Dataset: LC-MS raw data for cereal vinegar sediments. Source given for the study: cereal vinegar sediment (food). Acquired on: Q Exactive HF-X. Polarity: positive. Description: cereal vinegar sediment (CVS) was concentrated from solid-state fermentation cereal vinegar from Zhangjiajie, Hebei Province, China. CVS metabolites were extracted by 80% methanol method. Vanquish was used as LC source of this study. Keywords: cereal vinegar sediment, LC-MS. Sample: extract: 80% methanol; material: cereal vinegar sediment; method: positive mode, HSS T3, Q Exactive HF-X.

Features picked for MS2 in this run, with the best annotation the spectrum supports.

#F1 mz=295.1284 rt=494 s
70.0659 [22] C4H8N+
84.0453 [14] C4H6NO+
86.0972 [35] C5H12N+
96.0814 [28] C6H10N+
119.0497 [17] C8H7O+
120.0811 [19] C8H10N+
122.0605 [13] C7H8NO+
126.0556 [14] C6H8NO2+
130.0504 [40] C5H8NO3+
148.0763 [21] C9H10NO+
154.0868 [70] C8H12NO2+
166.0868 [93] C9H12NO2+
172.0610 [100] C7H10NO4+
182.0820 [14] C9H12NO3+
249.1259 [27]
249.1615 [13]
267.1717 [16]
277.1198 [32] C14H17N2O4+ (H2O lost)
Interpretation: C14H19N2O5+; most likely C14H18N2O5 as [M+H]+. No structure assigned.

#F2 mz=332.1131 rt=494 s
70.0659 [46] C4H8N+
72.0817 [26] C4H10N+
81.0343 [39] C5H5O+
86.0972 [50] C5H12N+
108.0452 [20] C6H6NO+
119.0498 [47] C8H7O+
120.0812 [18] C8H10N+
146.0605 [18] C9H8NO+
147.0922 [15]
172.1341 [27]
179.0707 [16] C10H11O3+
202.1080 [21]
207.0659 [100] C11H11O4+
225.0761 [17] C11H13O5+
286.1084 [29] C16H16NO4+ (CH2O2 lost)
314.1039 [41] C17H16NO5+ (H2O lost)
314.1373 [36]
332.1130 [58] precursor
Interpretation: C17H18NO6+; most likely C17H17NO6 as [M+H]+. No structure assigned.
Structure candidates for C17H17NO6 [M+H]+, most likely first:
  COc1cc(C=CC(=O)O)cc(OC)c1OC(=O)c1cccn1C (in silico) (0.06)
  N,5-bis(3,4-dihydroxyphenyl)-4-oxopentanamide, O=C(CCC(=O)Nc1ccc(O)c(O)c1)Cc1ccc(O)c(O)c1 (0.04)
  other (0.90)

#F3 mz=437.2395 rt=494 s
70.0660 [100] C4H8N+
72.0817 [3]
84.0451 [2]
86.0972 [57] C5H12N+
116.0713 [74] C5H10NO2+
164.1076 [8] C10H14NO+
165.1116 [4]
181.0978 [14] C9H13N2O2+
197.1290 [8] C10H17N2O2+
209.0927 [13] C10H13N2O3+
213.1242 [96] C10H17N2O3+
225.1229 [2]
229.1557 [29] C11H21N2O3+
239.1403 [2]
277.1923 [7] C16H25N2O2+
278.1952 [13]
324.1568 [3]
437.2357 [11]
Interpretation: C21H33N4O6+; most likely C21H32N4O6 as [M+H]+. No structure assigned. Likely class: Polypeptides.
